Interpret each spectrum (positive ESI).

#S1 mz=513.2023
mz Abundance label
104.0528 14.4 C4H10NS+
120.0808 100.0 C8H10N+
133.0318 15.8 C5H9O2S+
150.0583 36.2 C5H12NO2S+
171.0765 30.2 C7H11N2O3+
217.0820 98.7 C8H13N2O5+
235.1075 13.3 C12H15N2O3+
262.0739 15.7 C10H16NO5S+
279.1011 19.2
364.1498 27.6 C17H22N3O6+
ID: C22H33N4O8S+; most likely C22H32N4O8S as [M+H]+. No structure assigned. Likely class: Carboxylic acids and derivatives. Eluted at 2.7 min.
Chance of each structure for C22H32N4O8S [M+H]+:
- CSCCC(NC(=O)CCC(NCC(NC(=O)C(N)Cc1ccccc1)C(=O)O)C(=O)O)C(=O)O (in silico), p=9%
- CSCCC(NC(=O)CCC(NC(=O)C(CO)NC(=O)C(N)Cc1ccccc1)C(=O)O)C(=O)O (in silico), p=3%
- other, p=88%

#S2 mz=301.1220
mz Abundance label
60.0807 13.8 C3H10N+
61.0105 13.6 C2H5S+
70.0650 9.3 C4H8N+
87.0261 17.3 C4H7S+
125.0168 9.2 C5H5N2S+
133.0317 62.6 C5H9O2S+
169.0973 100.0 C8H13N2O2+
209.0950 22.9 C7H17N2O3S+ loss of C6H4O
242.0750 37.0
301.1220 15.3 C13H21N2O4S+ (precursor)
ID: The ion is C13H21N2O4S+. Eluted at 2.7 min.

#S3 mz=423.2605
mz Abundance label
70.0649 100.0 C4H8N+
84.0805 12.4 C5H10N+
86.0963 18.4 C5H12N+
120.0807 21.9 C8H10N+
171.0767 16.5 C7H11N2O3+
183.1495 41.5 C10H19N2O+
211.1447 17.1 C11H19N2O2+
213.1238 62.3 C10H17N2O3+
217.0822 20.4 C8H13N2O5+
310.1774 22.7
ID: C21H35N4O5+; most likely C21H34N4O5 as [M+H]+. No structure assigned. Likely class: Polypeptides. Eluted at 2.7 min.
Chance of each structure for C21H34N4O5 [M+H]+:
- CC(C)CC(N)C(=O)N1CCCC1C(=O)N1CCCC1C(=O)N1CCCC1C(=O)O (in silico), p=12%
- CCC(C)C(N)C(=O)N1CCCC1C(=O)N1CCCC1C(=O)N1CCCC1C(=O)O (in silico), p=9%
- other, p=79%

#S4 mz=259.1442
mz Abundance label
70.0649 11.8 C4H8N+
72.0805 30.6 C4H10N+
82.0650 12.6 C5H8N+
86.0962 21.7 C5H12N+
100.0755 100.0 C5H10NO+
123.0919 11.6 C7H11N2+
131.0730 71.4 C9H9N+•
137.0710 13.2 C7H9N2O+
241.1347 13.5
259.1447 30.1 C15H19N2O2+ (precursor)
ID: The ion is C15H19N2O2+. Eluted at 2.8 min.

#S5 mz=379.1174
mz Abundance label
84.0444 66.3 C4H6NO+
104.0529 51.8 C4H10NS+
122.0602 43.0 C7H8NO+
130.0500 100.0 C5H8NO3+
133.0320 44.1 C5H9O2S+
138.0552 63.1 C7H8NO2+
150.0585 62.5 C5H12NO2S+
166.0502 21.9 C8H8NO3+
168.0659 76.1 C8H10NO3+
216.0694 62.6 C9H14NO3S+
ID: C14H23N2O8S+; most likely C14H22N2O8S as [M+H]+. No structure assigned. Eluted at 2.8 min.
Chance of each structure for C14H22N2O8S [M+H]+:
- CSCCC(NC(=O)CCC(NC(=O)CCC(=O)O)C(=O)O)C(=O)O (in silico), p=21%
- other, p=79%

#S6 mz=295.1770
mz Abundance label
70.0649 45.6 C4H8N+
72.0806 41.4 C4H10N+
114.0913 100.0 C6H12NO+
134.0965 47.0 C9H12N+
138.1026 25.1 C7H12N3+
161.1075 64.1 C10H13N2+
164.0820 73.5 C8H10N3O+
218.1294 68.9 C12H16N3O+ loss of C2H7NO2
249.1717 55.7 C13H21N4O+ loss of CH2O2
277.1668 65.7
ID: The ion is C14H23N4O3+. Eluted at 2.8 min.

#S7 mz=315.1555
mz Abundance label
70.0650 21.2 C4H8N+
84.0443 15.2 C4H6NO+
84.0807 100.0 C5H10N+
122.0599 16.2 C7H8NO+
126.0911 16.1 C7H12NO+
128.0706 76.0 C6H10NO2+
134.0966 42.4 C9H12N+
146.0968 28.7 C10H12N+
168.0661 23.5 C8H10NO3+
210.1130 17.4 C11H16NO3+
ID: The ion is C14H23N2O6+. Likely class: Carboxylic acids and derivatives. Eluted at 2.8 min.

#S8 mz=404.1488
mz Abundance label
84.0442 25.3 C4H6NO+
110.0711 18.7 C5H8N3+
124.0870 19.6 C6H10N3+
126.0551 17.2 C6H8NO2+
130.0500 43.9 C5H8NO3+
134.0965 100.0 C9H12N+
150.0580 17.4 C5H12NO2S+
156.0768 47.8 C6H10N3O2+
213.0875 95.6 C9H13N2O4+
255.0980 56.5 C11H15N2O5+
ID: The ion is C16H26N3O7S+. Another ion of the same compound would help confirm this. Eluted at 2.8 min.

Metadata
Organism or sample type: Amycolatopsis japonicum
MS platform: Orbitrap ID-X
Study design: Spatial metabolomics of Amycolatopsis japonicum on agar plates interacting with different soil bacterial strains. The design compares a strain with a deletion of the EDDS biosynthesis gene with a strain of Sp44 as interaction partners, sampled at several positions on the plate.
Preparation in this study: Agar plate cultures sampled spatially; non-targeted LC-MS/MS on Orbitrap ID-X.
Genotype: EDDS gene deletion mutant
Setting: agar plate
Title: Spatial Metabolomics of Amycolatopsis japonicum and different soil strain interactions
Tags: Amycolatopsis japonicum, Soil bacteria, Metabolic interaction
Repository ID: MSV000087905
